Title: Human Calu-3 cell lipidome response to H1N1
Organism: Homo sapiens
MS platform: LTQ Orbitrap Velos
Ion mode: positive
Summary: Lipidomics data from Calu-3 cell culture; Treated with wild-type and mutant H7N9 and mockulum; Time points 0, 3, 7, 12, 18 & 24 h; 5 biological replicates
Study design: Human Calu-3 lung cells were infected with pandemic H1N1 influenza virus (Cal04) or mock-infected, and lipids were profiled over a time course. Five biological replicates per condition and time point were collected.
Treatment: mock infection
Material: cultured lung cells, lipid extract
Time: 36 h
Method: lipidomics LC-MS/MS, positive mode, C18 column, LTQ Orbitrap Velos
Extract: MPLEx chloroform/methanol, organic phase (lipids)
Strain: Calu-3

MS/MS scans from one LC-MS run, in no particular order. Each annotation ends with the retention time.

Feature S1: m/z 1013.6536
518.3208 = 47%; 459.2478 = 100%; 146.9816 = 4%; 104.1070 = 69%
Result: Composition C48H100N2NaO14P2+; not identified further. Likely class: Glycerophospholipids. Confidence 0.99. Retention 17.12 min.
Assigned peaks: 104.1070 = C5H14NO+; 146.9816 = C2H5NaO4P+

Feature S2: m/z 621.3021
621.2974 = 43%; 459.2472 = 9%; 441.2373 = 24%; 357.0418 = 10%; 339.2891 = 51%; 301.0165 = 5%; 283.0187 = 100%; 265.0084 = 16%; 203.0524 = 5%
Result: Ion C27H51NaO12P+, likely [M+Na]+ of C27H51O12P; structure open. Confidence 0.97. Retention 13.20 min.
Assigned peaks: 203.0524 = C6H12NaO6+; 265.0084 = C6H11NaO8P+; 283.0187 = C6H13NaO9P+; 339.2891 = C21H39O3+; 441.2373 = C21H39NaO6P+; 459.2472 = C21H41NaO7P+; 621.2974 = precursor

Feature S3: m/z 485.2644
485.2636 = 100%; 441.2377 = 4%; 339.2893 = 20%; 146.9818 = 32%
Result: Ion C23H43NaO7P+, likely [M+Na]+ of C23H43O7P; structure open. Confidence 0.95. Retention 18.00 min.
Assigned peaks: 146.9818 = C2H5NaO4P+; 339.2893 = C21H39O3+; 441.2377 = C21H39NaO6P+ loss of C2H4O; 485.2636 = precursor
Candidates for C23H43O7P [M+Na]+, with the chance of each: CCCCCCCCC=CCCCCCCCC(=O)OCC(O)COP1(=O)OCCO1 (in silico) (0.17); C=COP(=O)(O)OCC(O)COC(=O)CCCCCCCC=CCCCCCCCC (in silico) (0.03); other (0.80)

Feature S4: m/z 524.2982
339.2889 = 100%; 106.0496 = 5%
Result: Composition C24H47NO9P+; not identified further. Confidence 1.00. Retention 12.68 min.
Assigned peaks: 106.0496 = C3H8NO3+; 339.2889 = C21H39O3+

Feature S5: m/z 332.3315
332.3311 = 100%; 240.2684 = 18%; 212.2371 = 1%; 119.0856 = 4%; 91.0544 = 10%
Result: [M]+ of C23H42N: Benzyl-dimethyl-tetradecylammonium, CCCCCCCCCCCCCC[N+](C)(C)Cc1ccccc1, or an isomer much like it. Likely class: Benzene and substituted derivatives. Confidence 0.96. Retention 17.11 min.
Assigned peaks: 91.0544 = C7H7+; 119.0856 = C9H11+; 212.2371 = C14H30N+; 240.2684 = C16H34N+ loss of C7H8; 332.3311 = precursor
Candidates for C23H42N [M]+, with the chance of each: Benzyl-dimethyl-tetradecylammonium, CCCCCCCCCCCCCC[N+](C)(C)Cc1ccccc1 (0.48); other (0.52)

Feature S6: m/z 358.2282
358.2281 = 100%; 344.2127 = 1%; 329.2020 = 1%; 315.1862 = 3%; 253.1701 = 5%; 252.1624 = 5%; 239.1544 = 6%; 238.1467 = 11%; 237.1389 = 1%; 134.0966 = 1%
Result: Composition C24H28N3+; not identified further. Confidence 0.94. Retention 16.40 min.
Assigned peaks: 134.0966 = C9H12N+; 237.1389 = C16H17N2+; 238.1467 = C16H18N2+•; 239.1544 = C16H19N2+; 252.1624 = C17H20N2+•; 253.1701 = C17H21N2+; 315.1862 = C22H23N2+ loss of C2H5N; 329.2020 = C23H25N2+ loss of CH3N; 344.2127 = C23H26N3+ loss of CH2; 358.2281 = precursor

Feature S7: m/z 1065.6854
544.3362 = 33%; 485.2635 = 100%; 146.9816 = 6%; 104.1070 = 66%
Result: Composition C52H104N2NaO14P2+; not identified further. Confidence 0.99. Retention 18.11 min.
Assigned peaks: 104.1070 = C5H14NO+; 146.9816 = C2H5NaO4P+

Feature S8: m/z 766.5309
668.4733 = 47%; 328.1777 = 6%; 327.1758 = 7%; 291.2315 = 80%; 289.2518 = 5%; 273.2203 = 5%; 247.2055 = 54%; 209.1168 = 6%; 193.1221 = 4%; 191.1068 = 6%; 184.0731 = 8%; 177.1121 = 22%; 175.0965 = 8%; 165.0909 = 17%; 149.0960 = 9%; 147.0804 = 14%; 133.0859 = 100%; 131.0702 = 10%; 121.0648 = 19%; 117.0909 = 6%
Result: Composition C39H76NO13+; not identified further. Likely class: Phenol ethers. Confidence 0.97. Retention 14.17 min.
Assigned peaks: 117.0909 = C6H13O2+; 121.0648 = C8H9O+; 131.0702 = C6H11O3+; 133.0859 = C6H13O3+; 147.0804 = C10H11O+; 149.0960 = C10H13O+; 165.0909 = C10H13O2+; 175.0965 = C8H15O4+; 177.1121 = C8H17O4+; 191.1068 = C12H15O2+; 193.1221 = C12H17O2+; 209.1168 = C12H17O3+; 247.2055 = C17H27O+; 273.2203 = C19H29O+; 289.2518 = C20H33O+; 291.2315 = C19H31O2+; 327.1758 = C24H23O+; 668.4733 = C37H66NO9+ loss of C2H10O4

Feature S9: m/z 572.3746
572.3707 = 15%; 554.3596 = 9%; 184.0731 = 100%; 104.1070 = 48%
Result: LPC 22:4, C30H54NO7P, [M+H]+; lysophosphatidylcholine by its class-specific fragments. Double-bond position and branching are not determined. Retention 18.22 min.
Assigned peaks: 104.1070 = C5H14NO+; 184.0731 = C5H15NO4P+; 554.3596 = C30H53NO6P+ loss of H2O; 572.3707 = precursor

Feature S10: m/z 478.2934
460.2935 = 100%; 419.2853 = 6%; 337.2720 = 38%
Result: lysophosphatidylethanolamine; LPE 18:2; C23H44NO7P; [M+H]+. Retention 16.50 min.
Assigned peaks: 337.2720 = C21H37O3+

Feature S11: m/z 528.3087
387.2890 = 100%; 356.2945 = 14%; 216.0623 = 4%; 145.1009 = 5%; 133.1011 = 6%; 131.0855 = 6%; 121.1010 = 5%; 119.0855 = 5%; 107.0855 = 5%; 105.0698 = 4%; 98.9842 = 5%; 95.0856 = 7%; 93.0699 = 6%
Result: Fragments are those of a lysophosphatidylethanolamine. Mass fits LPE 22:5, C27H46NO7P, as [M+H]+. Retention 15.76 min.
Assigned peaks: 93.0699 = C7H9+; 95.0856 = C7H11+; 98.9842 = H4O4P+; 105.0698 = C8H9+; 107.0855 = C8H11+; 119.0855 = C9H11+; 121.1010 = C9H13+; 131.0855 = C10H11+; 133.1011 = C10H13+; 145.1009 = C11H13+; 216.0623 = C5H15NO6P+; 356.2945 = C24H38NO+; 387.2890 = C25H39O3+

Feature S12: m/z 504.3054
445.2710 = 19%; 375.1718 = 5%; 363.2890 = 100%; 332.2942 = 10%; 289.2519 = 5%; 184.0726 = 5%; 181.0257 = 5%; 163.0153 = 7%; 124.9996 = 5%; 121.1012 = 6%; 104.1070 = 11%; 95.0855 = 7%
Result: Composition C25H47NO7P+; not identified further. Confidence 1.00. Retention 16.93 min.
Assigned peaks: 95.0855 = C7H11+; 104.1070 = C5H14NO+; 121.1012 = C9H13+; 124.9996 = C2H6O4P+; 163.0153 = C5H8O4P+; 181.0257 = C5H10O5P+; 184.0726 = C5H15NO4P+; 289.2519 = C20H33O+; 332.2942 = C22H38NO+; 363.2890 = C23H39O3+; 445.2710 = C23H42O6P+ loss of C2H5NO

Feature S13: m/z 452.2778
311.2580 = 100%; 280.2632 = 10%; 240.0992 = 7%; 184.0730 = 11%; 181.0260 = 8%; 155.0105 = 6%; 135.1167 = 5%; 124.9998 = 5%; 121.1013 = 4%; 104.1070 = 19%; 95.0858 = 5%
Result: Composition C21H43NO7P+; not identified further. Confidence 1.00. Retention 13.84 min.
Assigned peaks: 95.0858 = C7H11+; 104.1070 = C5H14NO+; 121.1013 = C9H13+; 124.9998 = C2H6O4P+; 135.1167 = C10H15+; 155.0105 = C3H8O5P+; 181.0260 = C5H10O5P+; 184.0730 = C5H15NO4P+; 240.0992 = C8H19NO5P+; 280.2632 = C18H34NO+; 311.2580 = C19H35O3+

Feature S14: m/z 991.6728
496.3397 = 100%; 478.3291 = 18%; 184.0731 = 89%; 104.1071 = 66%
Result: Composition C48H101N2O14P2+; not identified further. Confidence 0.99. Retention 17.08 min.
Assigned peaks: 104.1071 = C5H14NO+; 184.0731 = C5H15NO4P+

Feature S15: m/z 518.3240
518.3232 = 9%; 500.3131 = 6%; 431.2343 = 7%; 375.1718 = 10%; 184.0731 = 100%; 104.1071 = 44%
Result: [M+H]+ of LPC 18:3, C26H48NO7P (rule-based lipid annotation). The chain is known only by its carbons and double bonds. Retention 12.34 min.
Assigned peaks: 104.1071 = C5H14NO+; 184.0731 = C5H15NO4P+; 500.3131 = C26H47NO6P+ loss of H2O; 518.3232 = precursor

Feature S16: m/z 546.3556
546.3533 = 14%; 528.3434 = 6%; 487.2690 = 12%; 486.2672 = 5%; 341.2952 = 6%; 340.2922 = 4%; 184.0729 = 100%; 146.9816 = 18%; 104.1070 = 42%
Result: Ion C28H53NO7P+, likely [M+H]+ of C28H52NO7P; structure open. Confidence 0.96. Retention 17.35 min.
Assigned peaks: 104.1070 = C5H14NO+; 184.0729 = C5H15NO4P+; 528.3434 = C28H51NO6P+ loss of H2O; 546.3533 = precursor

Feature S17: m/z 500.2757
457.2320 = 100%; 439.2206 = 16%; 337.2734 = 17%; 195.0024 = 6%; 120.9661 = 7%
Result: [M+Na]+ of LPE 18:2, C23H44NO7P. Confidence 0.95. Retention 15.32 min.
Assigned peaks: 195.0024 = C3H9NaO6P+; 337.2734 = C21H37O3+; 439.2206 = C21H37NaO6P+ loss of C2H7NO; 457.2320 = C21H39NaO7P+ loss of C2H5N

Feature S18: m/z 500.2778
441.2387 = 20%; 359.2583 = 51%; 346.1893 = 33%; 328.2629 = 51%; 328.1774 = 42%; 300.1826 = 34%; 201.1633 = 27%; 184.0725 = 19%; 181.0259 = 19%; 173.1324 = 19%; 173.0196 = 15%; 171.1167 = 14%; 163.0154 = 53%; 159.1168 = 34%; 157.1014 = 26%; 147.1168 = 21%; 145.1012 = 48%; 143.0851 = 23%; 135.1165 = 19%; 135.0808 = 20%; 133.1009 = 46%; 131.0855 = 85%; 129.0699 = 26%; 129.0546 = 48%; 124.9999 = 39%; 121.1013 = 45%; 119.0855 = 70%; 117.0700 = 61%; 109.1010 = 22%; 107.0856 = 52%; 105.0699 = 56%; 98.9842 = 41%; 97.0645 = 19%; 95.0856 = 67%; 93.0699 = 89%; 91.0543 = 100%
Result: Composition C25H43NO7P+; not identified further. Confidence 1.00. Retention 12.70 min.
Assigned peaks: 91.0543 = C7H7+; 93.0699 = C7H9+; 95.0856 = C7H11+; 97.0645 = C6H9O+; 98.9842 = H4O4P+; 105.0699 = C8H9+; 107.0856 = C8H11+; 109.1010 = C8H13+; 117.0700 = C9H9+; 119.0855 = C9H11+; 121.1013 = C9H13+; 124.9999 = C2H6O4P+; 129.0546 = C6H9O3+; 129.0699 = C10H9+; 131.0855 = C10H11+; 133.1009 = C10H13+; 135.0808 = C9H11O+; 135.1165 = C10H15+; 143.0851 = C11H11+; 145.1012 = C11H13+; 147.1168 = C11H15+; 157.1014 = C12H13+; 159.1168 = C12H15+; 163.0154 = C5H8O4P+; 171.1167 = C13H15+; 173.1324 = C13H17+; 181.0259 = C5H10O5P+; 184.0725 = C5H15NO4P+; 201.1633 = C15H21+; 328.2629 = C22H34NO+; 359.2583 = C23H35O3+; 441.2387 = C23H38O6P+ loss of C2H5NO
